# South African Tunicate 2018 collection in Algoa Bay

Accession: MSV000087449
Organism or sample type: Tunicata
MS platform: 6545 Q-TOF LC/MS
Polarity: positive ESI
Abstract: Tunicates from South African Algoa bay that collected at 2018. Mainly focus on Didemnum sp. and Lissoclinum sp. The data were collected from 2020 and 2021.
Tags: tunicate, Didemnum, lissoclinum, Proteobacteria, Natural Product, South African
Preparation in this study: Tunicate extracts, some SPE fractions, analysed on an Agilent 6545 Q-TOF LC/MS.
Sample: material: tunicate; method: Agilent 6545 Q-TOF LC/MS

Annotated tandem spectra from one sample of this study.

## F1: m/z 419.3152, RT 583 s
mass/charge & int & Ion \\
57.0698 & 44 & C4H9+ \\
58.0734 & 5 &  \\
71.0853 & 43 & C5H11+ \\
72.0889 & 6 &  \\
81.0702 & 7 &  \\
85.1004 & 14 & C6H13+ \\
119.0849 & 5 &  \\
121.0310 & 11 &  \\
148.9275 & 6 &  \\
149.0226 & 100 & C8H5O3+ \\
150.0248 & 9 &  \\
299.2355 & 5 &  \\
-> Level 2: Diisononyl phthalate | C26H42O4 | [M+H]+ | CC(C)CCCCCCOC(=O)c1ccccc1C(=O)OCCCCCCC(C)C The spectrum does not separate it from Maxacalcitol (C=C1C(=CC=C2CCCC3(C)C2CCC3C(C)OCCC(C)(C)O)CC(O)CC1O).

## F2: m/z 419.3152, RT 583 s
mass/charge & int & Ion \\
57.0702 & 58 & C4H9+ \\
58.0731 & 4 &  \\
65.0377 & 34 & C5H5+ \\
71.0847 & 4 & C5H11+ \\
79.0530 & 14 &  \\
93.0329 & 49 & C6H5O+ \\
94.0367 & 10 &  \\
121.0277 & 41 & C7H5O2+ \\
122.0282 & 6 &  \\
126.0539 & 4 &  \\
149.0220 & 100 & C8H5O3+ \\
150.0273 & 17 &  \\
163.1133 & 8 &  \\
-> Level 2: Diisononyl phthalate | C26H42O4 | [M+H]+ | CC(C)CCCCCCOC(=O)c1ccccc1C(=O)OCCCCCCC(C)C A positional isomer or stereoisomer could give the same spectrum.

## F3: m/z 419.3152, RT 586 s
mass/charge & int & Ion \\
57.0702 & 98 & C4H9+ \\
65.0382 & 35 & C5H5+ \\
71.0838 & 54 &  \\
80.0483 & 22 &  \\
93.0333 & 53 & C6H5O+ \\
105.0682 & 24 &  \\
121.0280 & 81 & C7H5O2+ \\
141.0692 & 14 &  \\
149.0217 & 100 &  \\
149.1644 & 5 &  \\
159.1082 & 14 &  \\
171.1077 & 6 &  \\
-> Neutral formula C26H42O4 ([M+H]+); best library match Diisononyl phthalate, SMILES C(C)(C)CCCCCCOC(=O)c1ccccc1C(=O)OCCCCCCC(C)C. Stereochemistry is not determined.

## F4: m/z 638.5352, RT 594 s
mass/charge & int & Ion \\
277.1811 & 5 &  \\
316.3173 & 7 &  \\
350.2322 & 100 & C20H32NO4+ \\
351.2355 & 18 &  \\
352.2394 & 6 &  \\
396.2726 & 7 & C22H38NO5+ \\
574.4825 & 32 & C36H64NO4+ loss of C2H8O2 \\
575.4841 & 12 &  \\
589.4983 & 4 &  \\
592.4930 & 63 & C36H66NO5+ loss of C2H6O \\
593.4952 & 33 &  \\
594.4990 & 10 &  \\
606.5081 & 11 & C37H68NO5+ loss of CH4O \\
607.5132 & 4 &  \\
-> The ion is C38H72NO6+.

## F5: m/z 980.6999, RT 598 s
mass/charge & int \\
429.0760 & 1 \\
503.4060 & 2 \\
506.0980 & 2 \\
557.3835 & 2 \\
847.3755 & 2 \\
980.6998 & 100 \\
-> Unassigned.

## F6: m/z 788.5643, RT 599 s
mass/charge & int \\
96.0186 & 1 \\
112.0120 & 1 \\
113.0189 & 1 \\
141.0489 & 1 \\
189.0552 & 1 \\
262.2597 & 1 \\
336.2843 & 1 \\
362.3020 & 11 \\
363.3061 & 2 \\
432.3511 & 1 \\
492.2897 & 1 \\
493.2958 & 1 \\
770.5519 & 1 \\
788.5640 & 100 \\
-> No confident match or formula.

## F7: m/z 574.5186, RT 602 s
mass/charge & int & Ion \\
60.0444 & 100 & C2H6NO+ \\
81.0701 & 26 & C6H9+ \\
135.1171 & 33 & C10H15+ \\
145.0989 & 38 &  \\
159.1170 & 18 & C12H15+ \\
161.1312 & 18 & C12H17+ \\
257.2257 & 87 & C19H29+ \\
258.2309 & 28 &  \\
274.2520 & 50 & C19H32N+ \\
275.2359 & 24 & C19H31O+ \\
300.2895 & 67 & C18H38NO2+ \\
303.2675 & 24 & C21H35O+ \\
556.5103 & 24 &  \\
574.5188 & 42 & precursor \\
-> Tentative composition C37H68NO3+.

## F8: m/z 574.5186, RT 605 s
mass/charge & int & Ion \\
57.0696 & 31 & C4H9+ \\
60.0444 & 58 & C2H6NO+ \\
81.0692 & 69 & C6H9+ \\
95.0850 & 42 & C7H11+ \\
145.1013 & 49 & C11H13+ \\
159.1168 & 38 & C12H15+ \\
257.2265 & 100 & C19H29+ \\
258.2281 & 31 &  \\
274.2523 & 65 & C19H32N+ \\
275.2369 & 60 & C19H31O+ \\
275.2524 & 50 &  \\
396.3450 & 30 & C24H46NO3+ \\
556.5083 & 53 & C37H66NO2+ loss of H2O \\
574.5198 & 83 & precursor \\
-> Tentative composition C37H68NO3+.
Possible structures for C37H67NO3 [M+H]+ (probability): CCCCCCCCCCCCCCCCCC(=O)NC(CO)(CO)CCc1ccc(CCCCCCCC)cc1, p=7%; none of these, p=93%

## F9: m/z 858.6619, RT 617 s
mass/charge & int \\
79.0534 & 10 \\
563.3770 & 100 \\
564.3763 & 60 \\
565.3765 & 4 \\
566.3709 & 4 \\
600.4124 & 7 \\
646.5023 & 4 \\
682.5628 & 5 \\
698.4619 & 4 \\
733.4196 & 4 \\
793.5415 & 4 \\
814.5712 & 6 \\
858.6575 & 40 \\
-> No annotation.

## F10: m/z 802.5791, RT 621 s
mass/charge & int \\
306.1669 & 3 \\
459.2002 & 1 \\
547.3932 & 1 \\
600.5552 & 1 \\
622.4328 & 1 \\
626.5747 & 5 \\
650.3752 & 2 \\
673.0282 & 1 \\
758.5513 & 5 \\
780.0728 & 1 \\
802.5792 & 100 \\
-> Not annotated.

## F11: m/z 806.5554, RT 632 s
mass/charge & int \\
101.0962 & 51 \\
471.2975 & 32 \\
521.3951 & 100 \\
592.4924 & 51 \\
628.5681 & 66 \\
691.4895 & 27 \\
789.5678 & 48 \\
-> Unassigned.

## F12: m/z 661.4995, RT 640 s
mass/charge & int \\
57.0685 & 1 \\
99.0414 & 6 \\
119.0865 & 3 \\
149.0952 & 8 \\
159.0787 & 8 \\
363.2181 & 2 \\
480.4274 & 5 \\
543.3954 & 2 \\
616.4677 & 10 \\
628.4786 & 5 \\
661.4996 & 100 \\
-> Unassigned.

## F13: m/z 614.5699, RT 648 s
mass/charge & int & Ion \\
60.0438 & 67 & C2H6NO+ \\
254.2456 & 8 & C16H32NO+ \\
260.2313 & 8 &  \\
267.2820 & 13 &  \\
268.2637 & 6 & C17H34NO+ \\
342.3382 & 15 &  \\
478.4131 & 8 &  \\
560.5406 & 8 & C37H70NO2+ loss of 3 H2O \\
578.5490 & 15 & C37H72NO3+ loss of 2 H2O \\
579.5560 & 8 &  \\
596.5588 & 100 & C37H74NO4+ loss of H2O \\
597.5652 & 46 &  \\
598.5723 & 13 &  \\
600.5310 & 12 &  \\
-> Ion C37H76NO5+, likely [M+H]+ of C37H75NO5; structure open.

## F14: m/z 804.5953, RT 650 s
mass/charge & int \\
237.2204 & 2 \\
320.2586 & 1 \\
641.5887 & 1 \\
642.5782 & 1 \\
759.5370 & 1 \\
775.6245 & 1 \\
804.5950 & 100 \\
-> Not annotated.

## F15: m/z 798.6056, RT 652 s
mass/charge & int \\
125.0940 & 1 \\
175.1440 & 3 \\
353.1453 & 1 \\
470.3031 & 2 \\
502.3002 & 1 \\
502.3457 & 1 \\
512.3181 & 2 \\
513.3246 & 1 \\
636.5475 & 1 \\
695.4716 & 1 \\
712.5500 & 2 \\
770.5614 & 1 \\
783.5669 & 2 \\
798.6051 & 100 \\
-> No confident match or formula.

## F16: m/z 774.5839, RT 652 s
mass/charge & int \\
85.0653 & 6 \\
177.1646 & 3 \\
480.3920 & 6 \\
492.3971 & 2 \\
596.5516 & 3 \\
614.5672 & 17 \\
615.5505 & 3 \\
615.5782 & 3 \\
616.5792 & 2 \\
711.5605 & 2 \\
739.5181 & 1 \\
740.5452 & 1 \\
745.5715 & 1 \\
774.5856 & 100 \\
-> Not annotated.

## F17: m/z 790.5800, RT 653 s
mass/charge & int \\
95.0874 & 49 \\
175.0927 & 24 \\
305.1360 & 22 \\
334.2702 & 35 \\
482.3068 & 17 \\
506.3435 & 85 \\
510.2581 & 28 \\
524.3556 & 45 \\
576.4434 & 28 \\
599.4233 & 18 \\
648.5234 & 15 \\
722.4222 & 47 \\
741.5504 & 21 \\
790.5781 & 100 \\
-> No confident match or formula.

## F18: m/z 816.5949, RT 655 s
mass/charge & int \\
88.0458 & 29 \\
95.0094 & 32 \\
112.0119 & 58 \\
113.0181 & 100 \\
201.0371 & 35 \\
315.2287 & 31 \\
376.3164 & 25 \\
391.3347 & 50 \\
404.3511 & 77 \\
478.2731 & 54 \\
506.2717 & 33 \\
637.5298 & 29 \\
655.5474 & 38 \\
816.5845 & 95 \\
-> No annotation.

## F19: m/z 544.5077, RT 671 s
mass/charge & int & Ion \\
60.0439 & 26 & C2H6NO+ \\
95.0849 & 53 & C7H11+ \\
105.0698 & 26 & C8H9+ \\
137.1313 & 26 & C10H17+ \\
147.1140 & 25 &  \\
231.2070 & 30 &  \\
257.2252 & 98 & C19H29+ \\
270.2774 & 100 & C17H36NO+ \\
274.2519 & 38 & C19H32N+ \\
275.2505 & 25 &  \\
282.2779 & 23 & C18H36NO+ \\
292.2618 & 27 & C19H34NO+ \\
526.4987 & 24 & C36H64NO+ loss of H2O \\
544.5058 & 51 & precursor \\
-> Tentative composition C36H66NO2+.
Possible structures for C36H62O2 [M+NH4]+ (probability): Cholesteryl nonanoate, CCCCCCCCC(=O)OC1CCC2(C)C(=CCC3C2CCC2(C)C(C(C)CCCC(C)C)CCC32)C1, p=14%; CCCCCCCCC(=O)OC1CCC2(C)C(=CCC3C2CCC2(C)C(C(C)CCCCCC)CCC32)C1, p=8%; CCCCCCC(=O)OC1CCC2(C)C(=CCC3C2CCC2(C)C(C(C)CCC(CC)C(C)C)CCC32)C1, p=3%; none of these, p=75%

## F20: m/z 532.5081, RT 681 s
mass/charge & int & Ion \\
55.0550 & 40 &  \\
56.0493 & 15 & C3H6N+ \\
67.0548 & 19 & C5H7+ \\
79.0542 & 34 & C6H7+ \\
94.0683 & 24 &  \\
95.0837 & 33 &  \\
105.0709 & 16 &  \\
109.1001 & 8 & C8H13+ \\
121.1001 & 16 & C9H13+ \\
135.1140 & 11 &  \\
250.2490 & 9 &  \\
262.2526 & 100 & C18H32N+ \\
263.2567 & 29 &  \\
280.2620 & 12 & C18H34NO+ \\
-> The ion is C35H66NO2+.

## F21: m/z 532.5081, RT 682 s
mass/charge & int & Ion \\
60.0447 & 12 & C2H6NO+ \\
81.0684 & 5 &  \\
82.0642 & 33 & C5H8N+ \\
108.0780 & 12 &  \\
123.1164 & 14 & C9H15+ \\
233.2276 & 5 &  \\
245.2281 & 9 &  \\
262.2524 & 100 & C18H32N+ \\
262.2868 & 8 &  \\
263.2552 & 54 &  \\
280.2607 & 27 &  \\
281.2654 & 11 &  \\
515.5002 & 9 &  \\
532.5046 & 12 & precursor \\
-> The ion is C35H66NO2+.

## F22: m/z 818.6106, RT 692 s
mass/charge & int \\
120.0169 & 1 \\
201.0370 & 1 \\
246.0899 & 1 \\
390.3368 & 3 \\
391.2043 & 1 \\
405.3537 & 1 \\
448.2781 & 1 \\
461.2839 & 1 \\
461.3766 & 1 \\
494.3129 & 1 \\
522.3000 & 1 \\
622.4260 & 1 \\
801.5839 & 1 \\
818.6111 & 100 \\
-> Unassigned.

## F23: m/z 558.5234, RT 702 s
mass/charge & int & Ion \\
60.0447 & 80 & C2H6NO+ \\
67.0542 & 25 & C5H7+ \\
81.0696 & 59 & C6H9+ \\
256.2626 & 27 & C16H34NO+ \\
257.2219 & 49 &  \\
274.2510 & 63 & C19H32N+ \\
275.2403 & 32 &  \\
284.2927 & 89 & C18H38NO+ \\
285.2590 & 25 &  \\
288.2659 & 25 & C20H34N+ \\
292.2618 & 76 & C19H34NO+ \\
302.2830 & 38 & C21H36N+ \\
540.5159 & 30 &  \\
558.5226 & 100 & precursor \\
-> Tentative composition C37H68NO2+.
Possible structures (probability): CCCCCCCCCCCCCCCCCC(=O)NC(C)(CO)CCc1ccc(CCCCCCCC)cc1 as [M+H]+ (in silico), p=5%; CCCCCCCCCC(=O)OC1CCC2(C)C(=CCC3C2CCC2(C)C(C(C)CCCC(C)C)CCC32)C1 as [M+NH4]+, p=4%; CC(C)CCCC(C)C1CCC2C3CC=C4CC(OCCCCCCCCCC=O)CCC4(C)C3CCC12C as [M+NH4]+, p=4%; none of these, p=87%

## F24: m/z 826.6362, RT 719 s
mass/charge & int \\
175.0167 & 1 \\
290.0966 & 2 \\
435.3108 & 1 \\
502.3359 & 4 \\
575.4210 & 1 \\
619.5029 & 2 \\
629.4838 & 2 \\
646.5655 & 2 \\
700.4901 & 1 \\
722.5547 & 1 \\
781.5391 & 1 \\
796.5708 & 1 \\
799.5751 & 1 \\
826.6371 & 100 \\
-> No confident match or formula.

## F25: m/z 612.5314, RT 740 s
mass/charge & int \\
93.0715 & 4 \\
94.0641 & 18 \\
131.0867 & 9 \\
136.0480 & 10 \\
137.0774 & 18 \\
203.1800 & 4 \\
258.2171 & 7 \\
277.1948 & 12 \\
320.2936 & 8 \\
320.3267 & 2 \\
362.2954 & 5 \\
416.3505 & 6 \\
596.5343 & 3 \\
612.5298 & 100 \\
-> Not annotated.

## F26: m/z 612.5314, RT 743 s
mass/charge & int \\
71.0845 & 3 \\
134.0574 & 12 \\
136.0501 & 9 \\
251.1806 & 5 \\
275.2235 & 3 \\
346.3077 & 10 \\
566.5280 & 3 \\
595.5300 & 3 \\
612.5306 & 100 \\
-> Unknown.

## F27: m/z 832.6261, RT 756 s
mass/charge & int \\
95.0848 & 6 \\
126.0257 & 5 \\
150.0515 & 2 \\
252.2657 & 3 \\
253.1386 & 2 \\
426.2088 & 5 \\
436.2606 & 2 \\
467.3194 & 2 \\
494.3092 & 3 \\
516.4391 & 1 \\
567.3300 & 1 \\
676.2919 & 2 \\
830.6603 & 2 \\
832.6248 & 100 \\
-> No annotation.

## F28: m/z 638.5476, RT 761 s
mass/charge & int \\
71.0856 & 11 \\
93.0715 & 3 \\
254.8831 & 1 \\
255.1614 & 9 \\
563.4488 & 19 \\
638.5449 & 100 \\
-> No annotation.

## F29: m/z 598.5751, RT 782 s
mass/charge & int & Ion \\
60.0439 & 11 & C2H6NO+ \\
71.0484 & 17 & C4H7O+ \\
71.0845 & 19 & C5H11+ \\
254.2484 & 11 &  \\
264.2680 & 8 & C18H34N+ \\
272.2542 & 16 &  \\
290.2670 & 16 & C16H36NO3+ \\
300.2880 & 8 & C18H38NO2+ \\
312.2867 & 8 & C19H38NO2+ \\
563.5500 & 14 &  \\
580.5634 & 100 & C37H74NO3+ loss of H2O \\
581.5721 & 29 &  \\
582.5710 & 12 &  \\
598.5814 & 30 & precursor \\
-> Tentative composition C37H76NO4+.

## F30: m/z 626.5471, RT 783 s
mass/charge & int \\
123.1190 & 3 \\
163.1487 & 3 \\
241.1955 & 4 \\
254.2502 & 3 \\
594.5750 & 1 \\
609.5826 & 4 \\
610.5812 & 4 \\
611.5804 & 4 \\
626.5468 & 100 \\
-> Unknown.
